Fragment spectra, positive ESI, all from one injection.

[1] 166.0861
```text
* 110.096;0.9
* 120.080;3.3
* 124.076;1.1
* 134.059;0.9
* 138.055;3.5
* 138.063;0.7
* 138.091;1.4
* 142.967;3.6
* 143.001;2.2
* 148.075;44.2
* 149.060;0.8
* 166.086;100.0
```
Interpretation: Ion C9H12NO2+, likely [M+H]+ of C9H11NO2; structure open. Confidence 0.94. Eluted at 51 s.
Annotated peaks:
120.080 C8H10N+ loss of CH2O2
138.055 C7H8NO2+ loss of C2H4
148.075 C9H10NO+ loss of H2O
166.086 C9H12NO2+ precursor

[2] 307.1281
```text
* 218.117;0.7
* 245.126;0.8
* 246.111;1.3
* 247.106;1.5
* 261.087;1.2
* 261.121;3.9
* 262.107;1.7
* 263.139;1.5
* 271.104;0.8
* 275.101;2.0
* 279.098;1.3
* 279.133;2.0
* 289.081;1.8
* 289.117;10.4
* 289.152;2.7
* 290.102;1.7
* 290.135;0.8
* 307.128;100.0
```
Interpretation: Ion formula C15H19N2O5+; adduct and structure open. Confidence 1.00. Eluted at 114 s.
Annotated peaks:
218.117 C13H16NO2+ loss of C2H3NO3
246.111 C14H16NO3+ loss of CH3NO2
247.106 C13H15N2O3+ loss of C2H4O2
261.087 C13H13N2O4+ loss of C2H6O
261.121 C14H17N2O3+ loss of CH2O2
262.107 C14H16NO4+ loss of CH3NO
275.101 C14H15N2O4+ loss of CH4O
279.133 C14H19N2O4+ loss of CO
289.117 C15H17N2O4+ loss of H2O
290.102 C15H16NO5+ loss of NH3
307.128 C15H19N2O5+ precursor

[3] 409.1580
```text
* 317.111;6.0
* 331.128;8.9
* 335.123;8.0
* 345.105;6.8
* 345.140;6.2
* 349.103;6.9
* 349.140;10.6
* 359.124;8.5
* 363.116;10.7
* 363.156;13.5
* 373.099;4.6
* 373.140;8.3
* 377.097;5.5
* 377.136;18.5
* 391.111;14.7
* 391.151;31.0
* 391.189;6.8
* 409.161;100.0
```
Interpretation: Unknown. Eluted at 157 s.

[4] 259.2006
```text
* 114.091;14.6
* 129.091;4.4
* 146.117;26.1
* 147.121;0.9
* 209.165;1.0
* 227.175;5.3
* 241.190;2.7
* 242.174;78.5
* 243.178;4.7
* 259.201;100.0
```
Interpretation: Ion C13H27N2O3+, likely [M+H]+ of C13H26N2O3; structure open. Confidence 1.00. Eluted at 183 s.
Chance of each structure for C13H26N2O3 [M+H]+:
methyl 6-(6-aminohexanoylamino)hexanoate, COC(=O)CCCCCNC(=O)CCCCCN (in silico), p=0.21
something else, p=0.79
Annotated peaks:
114.091 C6H12NO+ loss of C7H15NO2
129.091 C7H13O2+ loss of C6H14N2O
146.117 C7H16NO2+ loss of C6H11NO
227.175 C12H23N2O2+ loss of CH4O
242.174 C13H24NO3+ loss of NH3
259.201 C13H27N2O3+ precursor

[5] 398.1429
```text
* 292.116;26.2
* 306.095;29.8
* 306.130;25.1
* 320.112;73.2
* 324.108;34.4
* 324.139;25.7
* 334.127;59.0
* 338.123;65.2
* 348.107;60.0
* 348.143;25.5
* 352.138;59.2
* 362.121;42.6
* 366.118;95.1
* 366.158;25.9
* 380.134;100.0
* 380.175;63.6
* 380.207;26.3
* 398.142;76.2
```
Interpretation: Formula C18H23NO9 ([M+H]+), rings plus double bonds: 8. No structure assigned. Eluted at 187 s.
Annotated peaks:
292.116 C15H18NO5+ loss of C3H6O4
306.095 C15H16NO6+ loss of C3H8O3
320.112 C16H18NO6+ loss of C2H6O3
324.108 C15H18NO7+ loss of C3H6O2
334.127 C17H20NO6+ loss of CH2O2 + H2O
338.123 C16H20NO7+ loss of C2H4O2
348.107 C17H18NO7+ loss of CH6O2
352.138 C17H22NO7+ loss of CH2O2
362.121 C18H20NO7+ loss of 2 H2O
366.118 C17H20NO8+ loss of CH4O
380.134 C18H22NO8+ loss of H2O
398.142 C18H24NO9+ precursor

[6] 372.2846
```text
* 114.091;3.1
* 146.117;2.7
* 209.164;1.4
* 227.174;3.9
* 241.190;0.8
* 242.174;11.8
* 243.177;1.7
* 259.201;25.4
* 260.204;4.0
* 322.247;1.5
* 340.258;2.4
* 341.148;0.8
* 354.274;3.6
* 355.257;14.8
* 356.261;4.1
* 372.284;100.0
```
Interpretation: Ion C19H38N3O4+, likely [M+H]+ of C19H37N3O4; structure open. Confidence 0.99. Eluted at 223 s.
Chance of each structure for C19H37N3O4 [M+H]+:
COC(=O)CCCCCNC(=O)CCCCCNC(=O)CCCCCN (in silico), p=0.21
something else, p=0.79
Annotated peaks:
114.091 C6H12NO+
146.117 C7H16NO2+
209.164 C12H21N2O+ loss of C7H17NO3
227.174 C12H23N2O2+ loss of C7H15NO2
242.174 C13H24NO3+ loss of C6H14N2O
259.201 C13H27N2O3+ loss of C6H11NO
322.247 C18H32N3O2+ loss of CH6O2
340.258 C18H34N3O3+ loss of CH4O
354.274 C19H36N3O3+ loss of H2O
355.257 C19H35N2O4+ loss of NH3
372.284 C19H38N3O4+ precursor

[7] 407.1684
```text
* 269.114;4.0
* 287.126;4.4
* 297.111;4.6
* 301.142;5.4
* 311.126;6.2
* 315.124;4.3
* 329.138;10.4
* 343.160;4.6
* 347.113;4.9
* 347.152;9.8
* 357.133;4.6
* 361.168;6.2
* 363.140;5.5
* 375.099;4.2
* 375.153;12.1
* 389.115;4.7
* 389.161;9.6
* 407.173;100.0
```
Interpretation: No confident match or formula. Eluted at 325 s.

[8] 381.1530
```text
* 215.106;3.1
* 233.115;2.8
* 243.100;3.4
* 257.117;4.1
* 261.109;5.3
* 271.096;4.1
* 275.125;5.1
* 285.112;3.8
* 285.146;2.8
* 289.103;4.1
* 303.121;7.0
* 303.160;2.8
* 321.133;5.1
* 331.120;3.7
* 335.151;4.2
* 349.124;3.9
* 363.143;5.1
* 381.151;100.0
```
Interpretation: Ion C19H25O8+, likely [M+H]+ of C19H24O8; structure open. Confidence 0.92. Eluted at 350 s.
Annotated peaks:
215.106 C14H15O2+ loss of C5H10O6
243.100 C15H15O3+ loss of C4H10O5
257.117 C16H17O3+ loss of C3H8O5
271.096 C16H15O4+ loss of C3H10O4
285.112 C17H17O4+ loss of C2H8O4
285.146 C18H21O3+ loss of CH4O5
303.121 C17H19O5+ loss of C2H6O3
321.133 C17H21O6+ loss of C2H4O2
363.143 C19H23O7+ loss of H2O
381.151 C19H25O8+ precursor

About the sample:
Source given for the study: environmental samples
Instrument: Q Exactive
Setting: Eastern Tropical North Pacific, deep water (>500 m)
Material: deep seawater dissolved organic matter
Study: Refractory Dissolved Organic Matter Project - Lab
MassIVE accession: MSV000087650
